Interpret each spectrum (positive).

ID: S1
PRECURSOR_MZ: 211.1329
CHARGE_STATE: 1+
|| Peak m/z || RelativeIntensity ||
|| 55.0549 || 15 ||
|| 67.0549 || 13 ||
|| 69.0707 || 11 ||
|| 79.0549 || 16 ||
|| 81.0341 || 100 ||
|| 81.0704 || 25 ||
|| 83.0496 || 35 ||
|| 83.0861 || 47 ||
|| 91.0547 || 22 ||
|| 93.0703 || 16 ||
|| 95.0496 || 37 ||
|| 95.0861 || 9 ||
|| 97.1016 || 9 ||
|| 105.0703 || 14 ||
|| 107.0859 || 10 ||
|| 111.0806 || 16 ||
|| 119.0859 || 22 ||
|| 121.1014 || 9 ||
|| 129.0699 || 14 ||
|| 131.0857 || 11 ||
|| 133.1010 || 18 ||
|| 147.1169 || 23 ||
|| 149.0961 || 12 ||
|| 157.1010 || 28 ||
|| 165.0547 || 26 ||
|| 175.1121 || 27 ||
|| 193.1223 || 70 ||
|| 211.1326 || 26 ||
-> The ion is C12H19O3+. Confidence 1.00. Elutes at 3.2 min.
Peaks: 211.1326 = C12H19O3+ precursor; 193.1223 = C12H17O2+ loss of H2O; 175.1121 = C12H15O+ loss of 2 H2O; 157.1010 = C12H13+ loss of 3 H2O; 149.0961 = C10H13O+ loss of C2H6O2; 147.1169 = C11H15+ loss of CH2O2 + H2O; 133.1010 = C10H13+ loss of C2H6O3; 131.0857 = C10H11+ loss of C2H8O3; 129.0699 = C10H9+ loss of C2H10O3; 121.1014 = C9H13+ loss of C3H6O3; 119.0859 = C9H11+ loss of C3H8O3; 111.0806 = C7H11O+ loss of C5H8O2; 107.0859 = C8H11+ loss of C4H8O3; 105.0703 = C8H9+ loss of C4H10O3; 97.1016 = C7H13+ loss of C5H6O3; 95.0861 = C7H11+ loss of C5H8O3; 95.0496 = C6H7O+ loss of C6H12O2; 93.0703 = C7H9+ loss of C5H10O3; 91.0547 = C7H7+ loss of C5H12O3; 83.0861 = C6H11+ loss of C6H8O3; 83.0496 = C5H7O+ loss of C7H12O2; 81.0704 = C6H9+ loss of C6H10O3; 81.0341 = C5H5O+ loss of C7H14O2; 79.0549 = C6H7+ loss of C6H12O3; 69.0707 = C5H9+ loss of C7H10O3; 67.0549 = C5H7+ loss of C7H12O3; 55.0549 = C4H7+ loss of C8H12O3

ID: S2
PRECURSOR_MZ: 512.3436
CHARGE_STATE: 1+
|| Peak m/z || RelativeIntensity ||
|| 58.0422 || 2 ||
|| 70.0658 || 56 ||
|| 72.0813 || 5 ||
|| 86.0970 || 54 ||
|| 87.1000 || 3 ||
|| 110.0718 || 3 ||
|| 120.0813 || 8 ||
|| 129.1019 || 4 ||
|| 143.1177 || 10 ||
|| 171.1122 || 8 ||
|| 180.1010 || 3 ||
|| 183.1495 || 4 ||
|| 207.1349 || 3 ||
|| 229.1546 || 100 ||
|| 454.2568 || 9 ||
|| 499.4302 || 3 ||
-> Ion C25H46N5O6+, likely [M+H]+ of C25H45N5O6; structure open. Confidence 0.97. Elutes at 3.3 min.
Peaks: 229.1546 = C11H21N2O3+; 183.1495 = C10H19N2O+; 171.1122 = C8H15N2O2+; 143.1177 = C7H15N2O+; 120.0813 = C8H10N+; 86.0970 = C5H12N+; 72.0813 = C4H10N+; 70.0658 = C4H8N+

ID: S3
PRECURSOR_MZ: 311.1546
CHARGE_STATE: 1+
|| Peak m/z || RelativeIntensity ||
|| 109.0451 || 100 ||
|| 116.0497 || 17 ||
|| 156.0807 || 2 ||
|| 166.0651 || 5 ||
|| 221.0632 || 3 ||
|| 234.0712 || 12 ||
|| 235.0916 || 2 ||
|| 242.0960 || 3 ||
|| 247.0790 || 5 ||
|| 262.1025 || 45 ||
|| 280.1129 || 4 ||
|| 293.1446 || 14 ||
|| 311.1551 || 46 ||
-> Formula C19H19FN2O, ion [M+H]+. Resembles N-desmethyl-citalopram (c1cc(F)ccc1C1(CCCNC)OCc2cc(C#N)ccc21) but not peak for peak; possibly an isomer. Elutes at 3.4 min.
Peaks: 311.1551 = C19H20FN2O+ precursor; 293.1446 = C19H18FN2+ loss of H2O; 262.1025 = C18H13FN+ loss of CH7NO; 234.0712 = C16H9FN+ loss of C3H11NO; 166.0651 = C12H8N+ loss of C7H12FNO; 156.0807 = C11H10N+ loss of C8H10FNO; 109.0451 = C7H6F+

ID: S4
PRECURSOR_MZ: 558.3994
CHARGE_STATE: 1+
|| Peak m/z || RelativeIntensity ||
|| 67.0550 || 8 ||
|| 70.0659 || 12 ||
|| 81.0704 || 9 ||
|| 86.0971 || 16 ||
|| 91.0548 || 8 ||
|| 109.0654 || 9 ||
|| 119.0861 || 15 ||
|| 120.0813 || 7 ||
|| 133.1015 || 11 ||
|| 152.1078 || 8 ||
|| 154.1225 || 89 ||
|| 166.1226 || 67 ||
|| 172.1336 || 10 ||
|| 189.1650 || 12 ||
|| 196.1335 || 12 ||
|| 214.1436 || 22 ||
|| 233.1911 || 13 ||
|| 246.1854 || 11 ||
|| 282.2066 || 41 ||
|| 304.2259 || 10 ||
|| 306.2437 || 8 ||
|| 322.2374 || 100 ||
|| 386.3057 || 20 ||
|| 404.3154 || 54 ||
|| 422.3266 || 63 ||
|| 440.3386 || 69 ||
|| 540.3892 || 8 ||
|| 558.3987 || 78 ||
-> Level 4: C30H55NO8 | [M+H]+. Elutes at 3.4 min.
Peaks: 558.3987 = C30H56NO8+ precursor; 540.3892 = C30H54NO7+ loss of H2O; 440.3386 = C25H46NO5+ loss of C5H10O3; 422.3266 = C25H44NO4+ loss of C5H12O4; 322.2374 = C19H32NO3+; 306.2437 = C19H32NO2+; 282.2066 = C16H28NO3+; 246.1854 = C16H24NO+; 233.1911 = C16H25O+; 214.1436 = C11H20NO3+; 196.1335 = C11H18NO2+; 189.1650 = C14H21+; 172.1336 = C9H18NO2+; 166.1226 = C10H16NO+; 154.1225 = C9H16NO+; 152.1078 = C9H14NO+; 133.1015 = C10H13+; 120.0813 = C8H10N+; 119.0861 = C9H11+; 109.0654 = C7H9O+; 91.0548 = C7H7+; 86.0971 = C5H12N+; 81.0704 = C6H9+; 70.0659 = C4H8N+; 67.0550 = C5H7+

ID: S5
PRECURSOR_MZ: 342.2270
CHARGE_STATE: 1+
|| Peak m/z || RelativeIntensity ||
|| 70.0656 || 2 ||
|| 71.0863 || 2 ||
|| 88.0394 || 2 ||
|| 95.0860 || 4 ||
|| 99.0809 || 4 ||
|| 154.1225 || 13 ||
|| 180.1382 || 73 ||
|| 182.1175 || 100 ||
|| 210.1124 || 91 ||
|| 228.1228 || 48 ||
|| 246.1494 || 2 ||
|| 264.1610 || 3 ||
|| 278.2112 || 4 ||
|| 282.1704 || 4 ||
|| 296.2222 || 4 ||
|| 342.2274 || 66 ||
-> Ion C18H32NO5+, likely [M+H]+ of C18H31NO5; structure open. Confidence 0.85. Elutes at 3.4 min.
Peaks: 342.2274 = C18H32NO5+ precursor; 282.1704 = C15H24NO4+ loss of C3H8O; 228.1228 = C11H18NO4+ loss of C7H14O; 210.1124 = C11H16NO3+ loss of C7H16O2; 182.1175 = C10H16NO2+ loss of C8H16O3; 180.1382 = C11H18NO+ loss of C7H14O4; 154.1225 = C9H16NO+ loss of C9H16O4; 95.0860 = C7H11+

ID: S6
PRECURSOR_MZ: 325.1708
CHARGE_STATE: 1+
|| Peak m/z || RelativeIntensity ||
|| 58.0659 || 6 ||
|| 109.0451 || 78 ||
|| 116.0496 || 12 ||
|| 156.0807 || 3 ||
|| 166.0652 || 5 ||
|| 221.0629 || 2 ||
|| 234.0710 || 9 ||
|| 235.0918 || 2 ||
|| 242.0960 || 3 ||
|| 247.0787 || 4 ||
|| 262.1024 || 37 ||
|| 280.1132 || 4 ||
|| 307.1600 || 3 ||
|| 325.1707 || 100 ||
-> [M+H]+ of Citalopram (C20H21FN2O); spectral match. c1cc(C2(CCCN(C)C)OCc3cc(C#N)ccc32)ccc1F. Class: Benzenoids / Benzene and substituted derivatives. Elutes at 3.5 min.
Peaks: 325.1707 = C20H22FN2O+ precursor; 307.1600 = C20H20FN2+ loss of H2O; 280.1132 = C18H15FNO+ loss of C2H7N; 262.1024 = C18H13FN+ loss of C2H9NO; 235.0918 = C17H12F+ loss of C3H10N2O; 166.0652 = C12H8N+ loss of C8H14FNO; 156.0807 = C11H10N+ loss of C9H12FNO; 116.0496 = C8H6N+; 109.0451 = C7H6F+ fluorobenzyl; 58.0659 = C3H8N+ dimethyliminium

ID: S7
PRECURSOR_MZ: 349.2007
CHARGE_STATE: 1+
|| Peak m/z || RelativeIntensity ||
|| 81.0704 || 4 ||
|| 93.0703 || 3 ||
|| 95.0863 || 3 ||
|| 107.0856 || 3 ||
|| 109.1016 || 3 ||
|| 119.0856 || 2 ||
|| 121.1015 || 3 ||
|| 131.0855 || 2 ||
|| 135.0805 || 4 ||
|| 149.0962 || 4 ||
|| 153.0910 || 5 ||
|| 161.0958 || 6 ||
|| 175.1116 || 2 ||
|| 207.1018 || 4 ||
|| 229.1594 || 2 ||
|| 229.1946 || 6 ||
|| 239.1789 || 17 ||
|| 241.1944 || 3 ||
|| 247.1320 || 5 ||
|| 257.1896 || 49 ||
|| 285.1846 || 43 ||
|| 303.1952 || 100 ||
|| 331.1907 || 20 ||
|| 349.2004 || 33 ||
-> Ion C20H29O5+, likely [M+H]+ of C20H28O5; structure open. Confidence 0.95. Elutes at 3.5 min.
Candidates for C20H28O5 [M+H]+, with the chance of each: Gibberellin A53, C=C1CC23CC1(O)CCC2C1(C)CCCC(C)(C(=O)O)C1C3C(=O)O 14%; C=C1C(=O)OC23CCC4C(C)(C(=O)O)CCCC4(C)C2CCC1(O)C3 9%; not listed 77%
Peaks: 349.2004 = C20H29O5+ precursor; 331.1907 = C20H27O4+ loss of H2O; 303.1952 = C19H27O3+ loss of CH2O2; 285.1846 = C19H25O2+ loss of CH2O2 + H2O; 257.1896 = C18H25O+ loss of C2H4O4; 239.1789 = C18H23+ loss of C2H6O5; 229.1946 = C17H25+ loss of C3H4O5; 161.0958 = C11H13O+ loss of C9H16O4; 153.0910 = C9H13O2+ loss of C11H16O3; 149.0962 = C10H13O+; 135.0805 = C9H11O+; 81.0704 = C6H9+

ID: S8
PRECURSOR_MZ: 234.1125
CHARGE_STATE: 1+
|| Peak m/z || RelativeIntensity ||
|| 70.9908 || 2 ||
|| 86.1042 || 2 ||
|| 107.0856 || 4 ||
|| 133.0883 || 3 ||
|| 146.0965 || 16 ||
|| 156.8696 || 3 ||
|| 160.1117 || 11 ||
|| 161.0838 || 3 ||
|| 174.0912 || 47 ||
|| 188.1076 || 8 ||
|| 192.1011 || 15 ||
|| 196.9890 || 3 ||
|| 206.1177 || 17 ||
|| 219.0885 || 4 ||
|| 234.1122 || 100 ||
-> The ion is C13H16NO3+. Confidence 1.00. Elutes at 3.5 min.
Peaks: 234.1122 = C13H16NO3+ precursor; 206.1177 = C12H16NO2+ loss of CO; 188.1076 = C12H14NO+ loss of CH2O2; 174.0912 = C11H12NO+ loss of C2H4O2; 160.1117 = C11H14N+ loss of C2H2O3; 146.0965 = C10H12N+ loss of C3H4O3; 107.0856 = C8H11+ loss of C5H5NO3

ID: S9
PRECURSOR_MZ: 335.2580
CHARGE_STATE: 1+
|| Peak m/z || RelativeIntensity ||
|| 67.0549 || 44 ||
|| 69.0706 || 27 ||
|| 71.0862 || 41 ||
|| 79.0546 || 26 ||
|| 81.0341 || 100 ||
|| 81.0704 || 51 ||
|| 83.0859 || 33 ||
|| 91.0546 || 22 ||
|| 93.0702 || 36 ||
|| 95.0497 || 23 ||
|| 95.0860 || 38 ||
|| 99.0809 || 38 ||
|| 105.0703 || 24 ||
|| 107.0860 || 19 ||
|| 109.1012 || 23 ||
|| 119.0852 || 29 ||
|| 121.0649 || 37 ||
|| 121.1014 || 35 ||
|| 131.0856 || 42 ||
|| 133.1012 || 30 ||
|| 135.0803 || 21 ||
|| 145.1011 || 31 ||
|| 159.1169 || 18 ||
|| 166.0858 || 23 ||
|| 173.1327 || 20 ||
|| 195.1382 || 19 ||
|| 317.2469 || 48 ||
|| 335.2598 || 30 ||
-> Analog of 14-(hydroxymethyl)-5,9-dimethyltetracyclo[11.2.1.0,.0,]hexadecan-5-ol (CC1(O)CCCC2(C)C1CCC13CC(CO)C(CCC12)C3); mass difference +42.0106, +C2H2O. Ion C21H35O3+, neutral C21H34O3. Treat the relationship as a lead only. Elutes at 3.6 min.
Peaks: 335.2598 = C21H35O3+ precursor; 173.1327 = C13H17+ loss of C8H18O3; 159.1169 = C12H15+ loss of C9H20O3; 145.1011 = C11H13+ loss of C10H22O3; 135.0803 = C9H11O+; 133.1012 = C10H13+; 131.0856 = C10H11+; 121.1014 = C9H13+; 121.0649 = C8H9O+; 119.0852 = C9H11+; 109.1012 = C8H13+; 107.0860 = C8H11+; 105.0703 = C8H9+; 99.0809 = C6H11O+; 95.0860 = C7H11+; 95.0497 = C6H7O+; 93.0702 = C7H9+; 91.0546 = C7H7+; 83.0859 = C6H11+; 81.0704 = C6H9+; 81.0341 = C5H5O+; 79.0546 = C6H7+; 71.0862 = C5H11+; 69.0706 = C5H9+; 67.0549 = C5H7+

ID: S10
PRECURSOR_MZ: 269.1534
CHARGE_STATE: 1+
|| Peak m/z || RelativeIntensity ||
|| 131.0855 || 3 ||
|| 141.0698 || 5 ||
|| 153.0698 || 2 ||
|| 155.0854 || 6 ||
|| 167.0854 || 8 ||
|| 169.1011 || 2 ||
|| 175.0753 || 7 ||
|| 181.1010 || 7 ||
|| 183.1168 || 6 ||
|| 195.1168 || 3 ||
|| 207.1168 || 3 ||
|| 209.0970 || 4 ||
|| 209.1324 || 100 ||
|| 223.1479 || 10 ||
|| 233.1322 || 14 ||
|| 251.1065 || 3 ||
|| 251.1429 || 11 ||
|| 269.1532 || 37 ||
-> The ion is C18H21O2+. Confidence 0.99. Elutes at 3.6 min.
Peaks: 269.1532 = C18H21O2+ precursor; 251.1429 = C18H19O+ loss of H2O; 233.1322 = C18H17+ loss of 2 H2O; 223.1479 = C17H19+ loss of CH2O2; 209.1324 = C16H17+ loss of C2H4O2; 183.1168 = C14H15+ loss of C4H6O2; 181.1010 = C14H13+ loss of C4H8O2; 175.0753 = C11H11O2+ loss of C7H10; 167.0854 = C13H11+ loss of C5H10O2; 155.0854 = C12H11+ loss of C6H10O2; 141.0698 = C11H9+ loss of C7H12O2

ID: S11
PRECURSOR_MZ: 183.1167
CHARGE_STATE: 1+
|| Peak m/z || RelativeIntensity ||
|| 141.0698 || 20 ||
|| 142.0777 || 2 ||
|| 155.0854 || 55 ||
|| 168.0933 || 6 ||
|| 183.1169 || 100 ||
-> The ion is C14H15+. Confidence 0.99. Elutes at 3.6 min.
Peaks: 183.1169 = C14H15+ precursor; 168.0933 = C13H12+•; 155.0854 = C12H11+ loss of C2H4; 141.0698 = C11H9+ loss of C3H6

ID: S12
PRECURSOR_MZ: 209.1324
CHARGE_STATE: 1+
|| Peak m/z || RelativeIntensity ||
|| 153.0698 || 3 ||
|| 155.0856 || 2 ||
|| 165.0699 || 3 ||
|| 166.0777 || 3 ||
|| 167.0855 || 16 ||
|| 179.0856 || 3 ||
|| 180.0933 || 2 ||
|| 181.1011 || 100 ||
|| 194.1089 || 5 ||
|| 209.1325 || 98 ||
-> The ion is C16H17+. Confidence 0.99. Elutes at 3.6 min.
Peaks: 209.1325 = C16H17+ precursor; 181.1011 = C14H13+ loss of C2H4; 167.0855 = C13H11+ loss of C3H6

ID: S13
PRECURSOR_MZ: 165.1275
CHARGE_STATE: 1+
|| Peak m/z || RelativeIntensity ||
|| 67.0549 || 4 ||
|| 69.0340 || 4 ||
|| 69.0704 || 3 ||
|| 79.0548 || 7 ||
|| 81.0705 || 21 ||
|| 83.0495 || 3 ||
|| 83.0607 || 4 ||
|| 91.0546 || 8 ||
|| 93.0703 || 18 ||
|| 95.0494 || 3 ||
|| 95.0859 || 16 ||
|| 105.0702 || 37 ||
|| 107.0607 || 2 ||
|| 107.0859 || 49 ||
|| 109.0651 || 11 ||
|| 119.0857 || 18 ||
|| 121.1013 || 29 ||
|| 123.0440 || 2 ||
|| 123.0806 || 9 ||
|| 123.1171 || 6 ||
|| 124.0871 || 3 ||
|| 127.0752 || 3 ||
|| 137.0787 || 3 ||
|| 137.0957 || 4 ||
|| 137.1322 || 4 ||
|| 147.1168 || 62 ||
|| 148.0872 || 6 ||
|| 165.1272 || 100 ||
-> The ion is C11H17O+. Class: Organooxygen compounds. Confidence 1.00. Elutes at 3.7 min.
Peaks: 165.1272 = C11H17O+ precursor; 147.1168 = C11H15+ loss of H2O; 137.1322 = C10H17+ loss of CO; 137.0957 = C9H13O+ loss of C2H4; 123.1171 = C9H15+ loss of C2H2O; 123.0806 = C8H11O+ loss of C3H6; 121.1013 = C9H13+ loss of C2H4O; 119.0857 = C9H11+ loss of C2H6O; 109.0651 = C7H9O+ loss of C4H8; 107.0859 = C8H11+ loss of C3H6O; 105.0702 = C8H9+ loss of C3H8O; 95.0859 = C7H11+ loss of C4H6O; 95.0494 = C6H7O+ loss of C5H10; 93.0703 = C7H9+ loss of C4H8O; 91.0546 = C7H7+ loss of C4H10O; 83.0495 = C5H7O+ loss of C6H10; 81.0705 = C6H9+ loss of C5H8O; 79.0548 = C6H7+ loss of C5H10O; 69.0704 = C5H9+ loss of C6H8O; 69.0340 = C4H5O+ loss of C7H12; 67.0549 = C5H7+ loss of C6H10O

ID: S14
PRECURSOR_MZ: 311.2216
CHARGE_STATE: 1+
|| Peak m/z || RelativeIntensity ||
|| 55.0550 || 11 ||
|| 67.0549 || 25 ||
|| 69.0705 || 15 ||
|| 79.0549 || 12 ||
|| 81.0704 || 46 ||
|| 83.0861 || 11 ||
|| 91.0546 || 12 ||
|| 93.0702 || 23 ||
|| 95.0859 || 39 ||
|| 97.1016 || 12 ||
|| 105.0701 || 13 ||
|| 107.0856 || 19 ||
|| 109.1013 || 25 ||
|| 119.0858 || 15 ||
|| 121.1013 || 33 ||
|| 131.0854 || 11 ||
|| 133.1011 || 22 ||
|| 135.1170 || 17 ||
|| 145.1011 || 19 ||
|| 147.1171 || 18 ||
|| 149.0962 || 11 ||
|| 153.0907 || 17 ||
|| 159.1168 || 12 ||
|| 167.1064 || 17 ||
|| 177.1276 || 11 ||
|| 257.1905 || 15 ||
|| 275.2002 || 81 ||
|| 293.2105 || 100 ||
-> The ion is C18H31O4+. Class: Fatty Acyls. Confidence 1.00. Elutes at 3.7 min.
Peaks: 293.2105 = C18H29O3+ loss of H2O; 275.2002 = C18H27O2+ loss of 2 H2O; 257.1905 = C18H25O+ loss of 3 H2O; 177.1276 = C12H17O+ loss of C6H14O3; 167.1064 = C10H15O2+ loss of C8H16O2; 159.1168 = C12H15+ loss of C6H16O4; 153.0907 = C9H13O2+ loss of C9H18O2; 149.0962 = C10H13O+ loss of C8H18O3; 147.1171 = C11H15+ loss of C7H16O4; 145.1011 = C11H13+ loss of C7H18O4; 135.1170 = C10H15+ loss of C8H16O4; 133.1011 = C10H13+ loss of C8H18O4; 131.0854 = C10H11+ loss of C8H20O4; 121.1013 = C9H13+ loss of C9H18O4; 119.0858 = C9H11+ loss of C9H20O4; 109.1013 = C8H13+; 107.0856 = C8H11+; 105.0701 = C8H9+; 97.1016 = C7H13+; 95.0859 = C7H11+; 93.0702 = C7H9+; 91.0546 = C7H7+; 83.0861 = C6H11+; 81.0704 = C6H9+; 79.0549 = C6H7+; 69.0705 = C5H9+; 67.0549 = C5H7+; 55.0550 = C4H7+

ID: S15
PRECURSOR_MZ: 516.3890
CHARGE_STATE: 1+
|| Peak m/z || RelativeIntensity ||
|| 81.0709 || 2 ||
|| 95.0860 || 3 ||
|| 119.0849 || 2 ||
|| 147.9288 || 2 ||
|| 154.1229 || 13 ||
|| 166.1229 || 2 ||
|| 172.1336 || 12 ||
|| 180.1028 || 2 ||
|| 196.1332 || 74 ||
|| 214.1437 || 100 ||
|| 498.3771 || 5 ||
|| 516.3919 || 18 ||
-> Tentative composition C28H54NO7+. Confidence 0.63. Elutes at 3.7 min.
Peaks: 516.3919 = C28H54NO7+ precursor; 214.1437 = C11H20NO3+; 196.1332 = C11H18NO2+; 172.1336 = C9H18NO2+; 154.1229 = C9H16NO+

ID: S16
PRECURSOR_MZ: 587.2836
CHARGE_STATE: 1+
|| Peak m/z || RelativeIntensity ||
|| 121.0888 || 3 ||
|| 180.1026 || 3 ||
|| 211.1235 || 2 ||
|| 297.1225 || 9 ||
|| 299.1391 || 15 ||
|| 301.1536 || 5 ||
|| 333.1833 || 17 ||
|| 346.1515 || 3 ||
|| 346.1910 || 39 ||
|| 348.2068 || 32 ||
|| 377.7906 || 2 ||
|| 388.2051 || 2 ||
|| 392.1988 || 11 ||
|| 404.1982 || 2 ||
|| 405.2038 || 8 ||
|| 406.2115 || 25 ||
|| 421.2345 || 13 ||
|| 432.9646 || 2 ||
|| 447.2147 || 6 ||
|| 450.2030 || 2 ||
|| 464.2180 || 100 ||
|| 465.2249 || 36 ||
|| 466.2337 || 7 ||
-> Ion C33H39N4O6+, likely [M+H]+ of C33H38N4O6; structure open. Class: Tetrapyrroles and derivatives. Confidence 0.97. Elutes at 3.8 min.
Candidates for C33H38N4O6 [M+H]+, with the chance of each: C=CC1=C(C)C(Cc2[nH]c(C=c3[nH]c(=CC4=NC(=O)C(C)C4=CC)c(C)c3CCC(=O)O)c(CCC(=O)O)c2C)NC1=O 46%; not listed 54%
Peaks: 466.2337 = C26H32N3O5+ loss of C7H7NO; 465.2249 = C26H31N3O5+•; 464.2180 = C26H30N3O5+ loss of C7H9NO; 421.2345 = C22H33N2O6+ loss of C11H6N2; 406.2115 = C21H30N2O6+•; 405.2038 = C21H29N2O6+ loss of C12H10N2; 348.2068 = C22H26N3O+; 346.1910 = C22H24N3O+; 333.1833 = C21H23N3O+•; 299.1391 = C17H19N2O3+

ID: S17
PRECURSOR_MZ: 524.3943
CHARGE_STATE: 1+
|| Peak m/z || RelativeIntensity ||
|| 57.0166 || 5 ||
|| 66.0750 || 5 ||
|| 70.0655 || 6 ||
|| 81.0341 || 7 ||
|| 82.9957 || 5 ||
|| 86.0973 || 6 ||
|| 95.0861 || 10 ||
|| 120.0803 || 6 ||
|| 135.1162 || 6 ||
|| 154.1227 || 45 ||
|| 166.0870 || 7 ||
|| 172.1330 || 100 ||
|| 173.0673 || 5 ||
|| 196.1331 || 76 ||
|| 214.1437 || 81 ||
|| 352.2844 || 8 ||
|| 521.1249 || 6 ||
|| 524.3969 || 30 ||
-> The ion is C30H54NO6+. Confidence 0.95. Elutes at 3.8 min.
Peaks: 524.3969 = C30H54NO6+ precursor; 352.2844 = C21H38NO3+ loss of C9H16O3; 214.1437 = C11H20NO3+; 196.1331 = C11H18NO2+; 172.1330 = C9H18NO2+; 166.0870 = C9H12NO2+; 154.1227 = C9H16NO+; 135.1162 = C10H15+; 120.0803 = C8H10N+; 95.0861 = C7H11+; 86.0973 = C5H12N+; 81.0341 = C5H5O+; 70.0655 = C4H8N+

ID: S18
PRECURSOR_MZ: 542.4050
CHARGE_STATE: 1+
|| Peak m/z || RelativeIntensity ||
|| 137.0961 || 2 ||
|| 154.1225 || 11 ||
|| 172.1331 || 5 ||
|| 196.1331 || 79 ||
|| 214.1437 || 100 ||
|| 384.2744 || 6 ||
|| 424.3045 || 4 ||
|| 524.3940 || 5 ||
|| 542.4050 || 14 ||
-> The ion is C30H56NO7+. Confidence 0.93. Elutes at 3.8 min.
Peaks: 542.4050 = C30H56NO7+ precursor; 524.3940 = C30H54NO6+ loss of H2O; 384.2744 = C21H38NO5+ loss of C9H18O2; 214.1437 = C11H20NO3+; 196.1331 = C11H18NO2+; 172.1331 = C9H18NO2+; 154.1225 = C9H16NO+

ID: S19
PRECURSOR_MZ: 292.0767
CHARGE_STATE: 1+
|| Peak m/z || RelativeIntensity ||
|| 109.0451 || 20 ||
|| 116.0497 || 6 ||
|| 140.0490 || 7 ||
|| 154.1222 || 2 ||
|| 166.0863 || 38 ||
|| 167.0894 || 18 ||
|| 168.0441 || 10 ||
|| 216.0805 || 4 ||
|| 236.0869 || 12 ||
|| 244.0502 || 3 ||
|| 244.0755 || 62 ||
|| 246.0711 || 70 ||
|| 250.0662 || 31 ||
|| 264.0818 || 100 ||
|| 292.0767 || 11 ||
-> The ion is C18H11FNO2+. Confidence 0.93. Elutes at 3.8 min.
Peaks: 292.0767 = C18H11FNO2+ precursor; 264.0818 = C17H11FNO+ loss of CO; 250.0662 = C16H9FNO+ loss of C2H2O; 246.0711 = C17H9FN+ loss of CH2O2; 244.0755 = C17H10NO+ loss of CHFO; 236.0869 = C16H11FN+ loss of C2O2; 216.0805 = C16H10N+ loss of C2HFO2; 168.0441 = C11H6NO+ loss of C7H5FO; 140.0490 = C10H6N+ loss of C8H5FO2; 116.0497 = C8H6N+ loss of C10H5FO2

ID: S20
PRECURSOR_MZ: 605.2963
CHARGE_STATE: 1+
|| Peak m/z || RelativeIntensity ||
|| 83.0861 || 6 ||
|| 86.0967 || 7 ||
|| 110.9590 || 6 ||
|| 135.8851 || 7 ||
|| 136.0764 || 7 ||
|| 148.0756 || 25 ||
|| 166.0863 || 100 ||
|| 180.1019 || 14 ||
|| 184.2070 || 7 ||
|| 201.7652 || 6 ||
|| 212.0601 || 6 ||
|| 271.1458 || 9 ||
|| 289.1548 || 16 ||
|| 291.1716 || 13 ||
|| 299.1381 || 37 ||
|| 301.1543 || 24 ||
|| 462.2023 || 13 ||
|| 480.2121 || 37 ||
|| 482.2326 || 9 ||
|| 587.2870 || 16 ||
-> Ion C33H41N4O7+, likely [M+H]+ of C33H40N4O7; structure open. Class: Tetrapyrroles and derivatives. Confidence 0.94. Elutes at 3.9 min.
Peaks: 587.2870 = C33H39N4O6+ loss of H2O; 482.2326 = C31H32NO4+ loss of C2H9N3O3; 480.2121 = C26H30N3O6+ loss of C7H11NO; 462.2023 = C26H28N3O5+ loss of C7H13NO2; 301.1543 = C17H21N2O3+; 291.1716 = C16H23N2O3+; 289.1548 = C16H21N2O3+; 184.2070 = C12H26N+; 180.1019 = C10H14NO2+; 166.0863 = C9H12NO2+; 148.0756 = C9H10NO+; 136.0764 = C8H10NO+; 86.0967 = C5H12N+; 83.0861 = C6H11+

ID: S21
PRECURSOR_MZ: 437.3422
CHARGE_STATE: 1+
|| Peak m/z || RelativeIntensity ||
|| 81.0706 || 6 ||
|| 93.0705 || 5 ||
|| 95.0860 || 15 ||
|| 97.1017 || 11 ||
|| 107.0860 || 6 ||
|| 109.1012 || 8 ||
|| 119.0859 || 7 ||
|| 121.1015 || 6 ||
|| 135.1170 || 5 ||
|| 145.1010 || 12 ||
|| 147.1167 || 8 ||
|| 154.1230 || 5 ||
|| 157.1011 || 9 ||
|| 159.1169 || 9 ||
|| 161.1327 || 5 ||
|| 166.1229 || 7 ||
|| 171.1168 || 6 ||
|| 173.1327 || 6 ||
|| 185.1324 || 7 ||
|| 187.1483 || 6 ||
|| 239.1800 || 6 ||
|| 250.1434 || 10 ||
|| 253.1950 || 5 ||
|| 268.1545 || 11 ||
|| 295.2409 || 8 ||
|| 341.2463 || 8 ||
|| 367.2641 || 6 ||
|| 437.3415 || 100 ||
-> The ion is C30H45O2+. Confidence 1.00. Elutes at 3.9 min.
Peaks: 437.3415 = C30H45O2+ precursor; 367.2641 = C25H35O2+ loss of C5H10; 253.1950 = C19H25+ loss of C11H20O2; 239.1800 = C18H23+ loss of C12H22O2; 187.1483 = C14H19+; 185.1324 = C14H17+; 173.1327 = C13H17+; 171.1168 = C13H15+; 161.1327 = C12H17+; 159.1169 = C12H15+; 157.1011 = C12H13+; 147.1167 = C11H15+; 145.1010 = C11H13+; 135.1170 = C10H15+; 121.1015 = C9H13+; 119.0859 = C9H11+; 109.1012 = C8H13+; 107.0860 = C8H11+; 97.1017 = C7H13+; 95.0860 = C7H11+; 93.0705 = C7H9+; 81.0706 = C6H9+

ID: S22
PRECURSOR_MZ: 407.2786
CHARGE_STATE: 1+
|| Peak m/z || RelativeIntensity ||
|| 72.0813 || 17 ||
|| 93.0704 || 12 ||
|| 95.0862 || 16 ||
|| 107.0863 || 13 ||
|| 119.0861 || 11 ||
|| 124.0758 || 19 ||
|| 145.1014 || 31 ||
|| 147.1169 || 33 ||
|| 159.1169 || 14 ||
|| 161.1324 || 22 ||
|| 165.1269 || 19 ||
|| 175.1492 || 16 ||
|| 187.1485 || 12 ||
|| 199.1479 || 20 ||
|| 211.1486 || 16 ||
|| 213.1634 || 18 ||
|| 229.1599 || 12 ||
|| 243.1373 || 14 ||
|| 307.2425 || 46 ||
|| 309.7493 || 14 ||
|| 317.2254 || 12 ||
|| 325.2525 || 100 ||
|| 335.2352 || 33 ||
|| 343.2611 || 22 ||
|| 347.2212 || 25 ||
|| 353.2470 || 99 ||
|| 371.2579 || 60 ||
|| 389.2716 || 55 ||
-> Ion C24H39O5+, likely [M+H]+ of C24H38O5; structure open. Class: Steroids and steroid derivatives. Confidence 0.92. Elutes at 4.0 min.
Candidates for C24H38O5 [M+H]+, with the chance of each: CC(CCC(=O)O)C1CCC2C3CCC4CC(O)CCC4(C)C3C(O)C(=O)C12C 19%; 3alpha,9alpha-Dihydroxy-11-oxo-5beta-cholan-24-oic Acid, CC(CCC(=O)O)C1CCC2C3CCC4CC(O)CCC4(C)C3(O)C(=O)CC12C 5%; 3-alpha-7-beta-12-keto, CC(CCC(=O)O)C1CCC2C3C(O)CC4CC(O)CCC4(C)C3CC(=O)C12C 5%; CC(CCC(=O)O)C1CCC2C3CCC4CC(O)CCC4(C)C3CC(=O)OC12C 4%; not listed 67%
Peaks: 371.2579 = C24H35O3+ loss of 2 H2O; 353.2470 = C24H33O2+ loss of 3 H2O; 347.2212 = C21H31O4+ loss of C3H8O; 325.2525 = C23H33O+ loss of CH6O4; 307.2425 = C23H31+ loss of CH8O5; 229.1599 = C16H21O+ loss of C8H18O4; 213.1634 = C16H21+ loss of C8H18O5; 211.1486 = C16H19+ loss of C8H20O5; 199.1479 = C15H19+; 187.1485 = C14H19+; 175.1492 = C13H19+; 165.1269 = C11H17O+; 161.1324 = C12H17+; 159.1169 = C12H15+; 147.1169 = C11H15+; 145.1014 = C11H13+; 119.0861 = C9H11+; 107.0863 = C8H11+; 95.0862 = C7H11+; 93.0704 = C7H9+

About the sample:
Organism: Homo sapiens
Acquired on: Q Exactive
Method: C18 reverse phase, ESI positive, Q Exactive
Time: visit T3
Clinical group: rheumatoid arthritis
Material: feces
Extract: methanol-water (1:1)
Treatment: anti-inflammatory diet
Study: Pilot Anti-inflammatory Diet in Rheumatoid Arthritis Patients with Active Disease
Tags: rheumatoid arthritis, diet
